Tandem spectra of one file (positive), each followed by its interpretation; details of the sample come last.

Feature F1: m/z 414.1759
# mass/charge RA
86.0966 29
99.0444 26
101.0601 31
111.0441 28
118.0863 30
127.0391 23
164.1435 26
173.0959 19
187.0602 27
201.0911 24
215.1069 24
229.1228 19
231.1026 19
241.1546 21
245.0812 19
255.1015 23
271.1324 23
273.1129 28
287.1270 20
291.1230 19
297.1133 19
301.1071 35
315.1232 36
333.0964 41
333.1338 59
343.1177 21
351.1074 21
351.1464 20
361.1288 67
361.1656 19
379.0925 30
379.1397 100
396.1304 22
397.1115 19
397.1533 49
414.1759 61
Ion formula C19H28NO9+; adduct and structure open. Elutes at 4.0 min.
Peak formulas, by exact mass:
414.1759 = C19H28NO9+ (precursor)
379.1397 = C19H23O8+ (H2O + NH3 lost)
361.1288 = C19H21O7+ (2 H2O + NH3 lost)
351.1074 = C17H19O8+ (C2H9NO lost)
343.1177 = C19H19O6+ (H9NO3 lost)
333.1338 = C18H21O6+ (CH7NO3 lost)
333.0964 = C17H17O7+ (C2H11NO2 lost)
315.1232 = C18H19O5+ (CH9NO4 lost)
301.1071 = C17H17O5+
291.1230 = C16H19O5+
287.1270 = C17H19O4+
273.1129 = C16H17O4+
271.1324 = C17H19O3+
255.1015 = C16H15O3+
231.1026 = C14H15O3+
229.1228 = C15H17O2+
215.1069 = C14H15O2+
201.0911 = C13H13O2+
187.0602 = C8H11O5+
173.0959 = C12H13O+
164.1435 = C11H18N+
127.0391 = C6H7O3+
111.0441 = C6H7O2+
101.0601 = C5H9O2+
99.0444 = C5H7O2+

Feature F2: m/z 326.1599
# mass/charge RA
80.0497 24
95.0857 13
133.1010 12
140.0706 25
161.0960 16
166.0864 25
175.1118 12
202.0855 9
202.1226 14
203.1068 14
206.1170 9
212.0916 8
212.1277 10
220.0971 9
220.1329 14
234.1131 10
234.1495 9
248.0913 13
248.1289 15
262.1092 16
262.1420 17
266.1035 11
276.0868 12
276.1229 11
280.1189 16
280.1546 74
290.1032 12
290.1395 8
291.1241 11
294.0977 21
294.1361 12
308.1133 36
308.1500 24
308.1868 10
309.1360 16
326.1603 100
Ion C16H24NO6+, likely [M+H]+ of C16H23NO6; structure open. Elutes at 4.0 min.
Peak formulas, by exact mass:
326.1603 = C16H24NO6+ (precursor)
308.1500 = C16H22NO5+ (H2O lost)
290.1395 = C16H20NO4+ (2 H2O lost)
280.1546 = C15H22NO4+ (CH2O2 lost)
280.1189 = C14H18NO5+ (C2H6O lost)
276.1229 = C15H18NO4+ (CH6O2 lost)
248.1289 = C14H18NO3+ (C2H6O3 lost)
248.0913 = C13H14NO4+ (C3H10O2 lost)
234.1495 = C14H20NO2+ (C2H4O4 lost)
234.1131 = C13H16NO3+ (C3H8O3 lost)
220.1329 = C13H18NO2+
220.0971 = C12H14NO3+
212.1277 = C11H18NO3+
212.0916 = C10H14NO4+
206.1170 = C12H16NO2+
203.1068 = C13H15O2+
202.1226 = C13H16NO+
175.1118 = C12H15O+
166.0864 = C9H12NO2+
161.0960 = C11H13O+
140.0706 = C7H10NO2+
133.1010 = C10H13+
95.0857 = C7H11+
80.0497 = C5H6N+

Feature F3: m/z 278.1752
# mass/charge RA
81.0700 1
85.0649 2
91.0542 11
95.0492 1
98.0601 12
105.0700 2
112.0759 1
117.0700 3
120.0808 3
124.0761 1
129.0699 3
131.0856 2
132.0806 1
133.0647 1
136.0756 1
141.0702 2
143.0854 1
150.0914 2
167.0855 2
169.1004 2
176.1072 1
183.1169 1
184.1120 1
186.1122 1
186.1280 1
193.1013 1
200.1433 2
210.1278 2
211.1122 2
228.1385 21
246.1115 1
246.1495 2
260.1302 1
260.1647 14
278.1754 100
Ion C16H24NO3+, likely [M+H]+ of C16H23NO3; structure open. Elutes at 4.0 min.
Peak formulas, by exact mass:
278.1754 = C16H24NO3+ (precursor)
260.1647 = C16H22NO2+ (H2O lost)
246.1495 = C15H20NO2+ (CH4O lost)
228.1385 = C15H18NO+ (CH6O2 lost)
211.1122 = C15H15O+ (CH9NO2 lost)
210.1278 = C15H16N+ (CH8O3 lost)
200.1433 = C14H18N+ (C2H6O3 lost)
193.1013 = C15H13+ (CH11NO3 lost)
184.1120 = C13H14N+ (C3H10O3 lost)
183.1169 = C14H15+ (C2H9NO3 lost)
169.1004 = C13H13+
167.0855 = C13H11+
150.0914 = C9H12NO+
141.0702 = C11H9+
136.0756 = C8H10NO+
133.0647 = C9H9O+
131.0856 = C10H11+
129.0699 = C10H9+
120.0808 = C8H10N+
117.0700 = C9H9+
112.0759 = C6H10NO+
105.0700 = C8H9+
98.0601 = C5H8NO+
91.0542 = C7H7+
85.0649 = C5H9O+

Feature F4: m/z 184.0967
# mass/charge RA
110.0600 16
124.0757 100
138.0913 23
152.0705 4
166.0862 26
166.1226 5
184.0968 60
Ion formula C9H14NO3+; adduct and structure open. Elutes at 4.1 min.
Peak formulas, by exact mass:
184.0968 = C9H14NO3+ (precursor)
166.0862 = C9H12NO2+ (H2O lost)
138.0913 = C8H12NO+ (CH2O2 lost)
124.0757 = C7H10NO+ (C2H4O2 lost)
110.0600 = C6H8NO+ (C3H6O2 lost)

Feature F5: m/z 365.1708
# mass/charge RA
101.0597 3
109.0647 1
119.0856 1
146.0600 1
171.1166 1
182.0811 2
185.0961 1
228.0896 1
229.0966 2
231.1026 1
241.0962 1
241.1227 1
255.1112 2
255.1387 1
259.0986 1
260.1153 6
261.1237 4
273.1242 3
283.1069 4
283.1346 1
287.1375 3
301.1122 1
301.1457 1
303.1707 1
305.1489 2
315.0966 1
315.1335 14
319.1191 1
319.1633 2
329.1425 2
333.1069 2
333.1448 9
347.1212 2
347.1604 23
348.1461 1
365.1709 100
Ion C18H25N2O6+, likely [M+H]+ of C18H24N2O6; structure open. Elutes at 4.1 min.
Peak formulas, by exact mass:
365.1709 = C18H25N2O6+ (precursor)
347.1604 = C18H23N2O5+ (H2O lost)
333.1448 = C17H21N2O5+ (CH4O lost)
315.1335 = C17H19N2O4+ (CH6O2 lost)
305.1489 = C16H21N2O4+ (C2H4O2 lost)
303.1707 = C17H23N2O3+ (CH2O3 lost)
283.1069 = C16H15N2O3+ (C2H10O3 lost)
273.1242 = C15H17N2O3+ (C3H8O3 lost)
261.1237 = C14H17N2O3+
260.1153 = C14H16N2O3+•
255.1387 = C17H19O2+
255.1112 = C12H17NO5+•
241.1227 = C16H17O2+
231.1026 = C14H15O3+
229.0966 = C13H13N2O2+
185.0961 = C13H13O+
182.0811 = C9H12NO3+
171.1166 = C13H15+
146.0600 = C9H8NO+
101.0597 = C5H9O2+

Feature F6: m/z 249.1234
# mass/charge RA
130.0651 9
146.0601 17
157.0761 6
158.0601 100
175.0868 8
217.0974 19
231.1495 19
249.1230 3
Ion formula C13H17N2O3+; adduct and structure open. Elutes at 4.1 min.
Peak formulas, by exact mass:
249.1230 = C13H17N2O3+ (precursor)
217.0974 = C12H13N2O2+ (CH4O lost)
175.0868 = C10H11N2O+ (C3H6O2 lost)
158.0601 = C10H8NO+ (C3H9NO2 lost)
157.0761 = C10H9N2+ (C3H8O3 lost)
146.0601 = C9H8NO+
130.0651 = C9H8N+

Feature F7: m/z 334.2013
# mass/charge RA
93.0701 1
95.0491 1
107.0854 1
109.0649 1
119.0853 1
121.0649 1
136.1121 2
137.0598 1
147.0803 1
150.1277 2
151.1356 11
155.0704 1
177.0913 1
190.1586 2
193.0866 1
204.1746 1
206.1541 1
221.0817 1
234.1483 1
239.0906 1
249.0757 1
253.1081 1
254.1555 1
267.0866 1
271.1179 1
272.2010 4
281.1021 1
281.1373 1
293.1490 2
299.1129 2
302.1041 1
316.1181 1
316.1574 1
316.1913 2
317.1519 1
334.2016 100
Ion formula C19H28NO4+; adduct and structure open. Elutes at 4.1 min.
Peak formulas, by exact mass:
334.2016 = C19H28NO4+ (precursor)
316.1913 = C19H26NO3+ (H2O lost)
272.2010 = C18H26NO+ (CH2O3 lost)
234.1483 = C14H20NO2+
221.0817 = C12H13O4+
206.1541 = C13H20NO+
204.1746 = C14H22N+
193.0866 = C11H13O3+
190.1586 = C13H20N+
177.0913 = C11H13O2+
155.0704 = C8H11O3+
150.1277 = C10H16N+
147.0803 = C10H11O+
137.0598 = C8H9O2+
136.1121 = C9H14N+
121.0649 = C8H9O+
119.0853 = C9H11+
109.0649 = C7H9O+
107.0854 = C8H11+
95.0491 = C6H7O+
93.0701 = C7H9+

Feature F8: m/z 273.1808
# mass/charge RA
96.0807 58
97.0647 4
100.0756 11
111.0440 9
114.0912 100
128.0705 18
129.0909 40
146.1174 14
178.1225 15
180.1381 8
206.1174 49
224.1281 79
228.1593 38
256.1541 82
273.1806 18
Ion formula C13H25N2O4+; adduct and structure open. Class: Fatty Acyls. Elutes at 4.2 min.
Peak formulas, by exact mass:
273.1806 = C13H25N2O4+ (precursor)
256.1541 = C13H22NO4+ (NH3 lost)
228.1593 = C12H22NO3+ (CH3NO lost)
224.1281 = C12H18NO3+ (CH7NO lost)
206.1174 = C12H16NO2+ (CH9NO2 lost)
180.1381 = C11H18NO+ (C2H7NO3 lost)
178.1225 = C11H16NO+ (C2H9NO3 lost)
146.1174 = C7H16NO2+
129.0909 = C7H13O2+
128.0705 = C6H10NO2+
114.0912 = C6H12NO+
111.0440 = C6H7O2+
100.0756 = C5H10NO+
96.0807 = C6H10N+

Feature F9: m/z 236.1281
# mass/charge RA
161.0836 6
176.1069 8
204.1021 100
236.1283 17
Ion formula C13H18NO3+; adduct and structure open. Elutes at 4.2 min.
Peak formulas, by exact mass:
236.1283 = C13H18NO3+ (precursor)
204.1021 = C12H14NO2+ (CH4O lost)
176.1069 = C11H14NO+ (C2H4O2 lost)

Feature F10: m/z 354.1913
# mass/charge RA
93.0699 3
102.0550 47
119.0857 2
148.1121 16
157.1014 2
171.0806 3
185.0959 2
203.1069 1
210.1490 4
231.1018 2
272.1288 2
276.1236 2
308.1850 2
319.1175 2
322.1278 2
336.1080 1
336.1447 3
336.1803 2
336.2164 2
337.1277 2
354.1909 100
Tentative composition C18H28NO6+. Elutes at 4.3 min.
Peak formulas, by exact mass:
354.1909 = C18H28NO6+ (precursor)
308.1850 = C17H26NO4+ (CH2O2 lost)
210.1490 = C12H20NO2+
171.0806 = C12H11O+
148.1121 = C10H14N+
102.0550 = C4H8NO2+
93.0699 = C7H9+

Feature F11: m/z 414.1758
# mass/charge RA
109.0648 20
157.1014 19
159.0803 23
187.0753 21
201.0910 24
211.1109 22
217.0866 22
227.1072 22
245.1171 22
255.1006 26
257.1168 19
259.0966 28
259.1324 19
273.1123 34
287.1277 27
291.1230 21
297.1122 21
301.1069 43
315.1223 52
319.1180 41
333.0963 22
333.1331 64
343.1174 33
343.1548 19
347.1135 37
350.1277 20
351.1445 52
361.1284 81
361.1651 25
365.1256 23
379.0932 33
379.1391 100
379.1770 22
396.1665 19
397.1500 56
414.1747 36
Ion formula C19H28NO9+; adduct and structure open. Elutes at 4.3 min.
Peak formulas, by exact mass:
414.1747 = C19H28NO9+ (precursor)
397.1500 = C19H25O9+ (NH3 lost)
396.1665 = C19H26NO8+ (H2O lost)
379.1391 = C19H23O8+ (H2O + NH3 lost)
361.1284 = C19H21O7+ (2 H2O + NH3 lost)
351.1445 = C18H23O7+ (CH5NO2 lost)
347.1135 = C18H19O7+ (CH9NO2 lost)
343.1174 = C19H19O6+ (H9NO3 lost)
333.1331 = C18H21O6+ (CH7NO3 lost)
333.0963 = C17H17O7+ (C2H11NO2 lost)
319.1180 = C17H19O6+ (C2H9NO3 lost)
315.1223 = C18H19O5+ (CH9NO4 lost)
301.1069 = C17H17O5+
297.1122 = C18H17O4+
291.1230 = C16H19O5+
287.1277 = C17H19O4+
273.1123 = C16H17O4+
259.1324 = C16H19O3+
257.1168 = C16H17O3+
245.1171 = C15H17O3+
227.1072 = C15H15O2+
217.0866 = C13H13O3+
211.1109 = C15H15O+
201.0910 = C13H13O2+
187.0753 = C12H11O2+
159.0803 = C11H11O+
157.1014 = C12H13+
109.0648 = C7H9O+

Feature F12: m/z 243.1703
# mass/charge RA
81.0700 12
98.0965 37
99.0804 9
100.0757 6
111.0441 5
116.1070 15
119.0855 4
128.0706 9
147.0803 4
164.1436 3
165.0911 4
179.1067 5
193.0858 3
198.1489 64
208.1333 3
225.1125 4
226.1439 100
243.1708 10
Ion formula C12H23N2O3+; adduct and structure open. Elutes at 4.4 min.
Ranked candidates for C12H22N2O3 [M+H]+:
11% NC(=O)CCCCC(=O)NCCCCCC=O (in silico)
89% none of these
Peak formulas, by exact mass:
243.1708 = C12H23N2O3+ (precursor)
226.1439 = C12H20NO3+ (NH3 lost)
198.1489 = C11H20NO2+ (CH3NO lost)
179.1067 = C11H15O2+ (CH8N2O lost)
165.0911 = C10H13O2+ (C2H10N2O lost)
128.0706 = C6H10NO2+
116.1070 = C6H14NO+
111.0441 = C6H7O2+
100.0757 = C5H10NO+
99.0804 = C6H11O+
98.0965 = C6H12N+
81.0700 = C6H9+

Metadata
Source given for the study: environmental samples
Mass spectrometer: Q Exactive
Preparation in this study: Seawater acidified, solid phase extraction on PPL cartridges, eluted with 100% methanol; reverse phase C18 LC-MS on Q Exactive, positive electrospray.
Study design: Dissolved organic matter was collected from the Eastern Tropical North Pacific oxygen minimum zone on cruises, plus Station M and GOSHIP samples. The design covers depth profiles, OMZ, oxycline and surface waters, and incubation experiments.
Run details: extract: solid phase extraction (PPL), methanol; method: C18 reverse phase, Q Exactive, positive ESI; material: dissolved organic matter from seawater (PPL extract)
Dataset: Lab ETNP 2017 and 2018
Keywords: DOM, marine metabolomes
Accession: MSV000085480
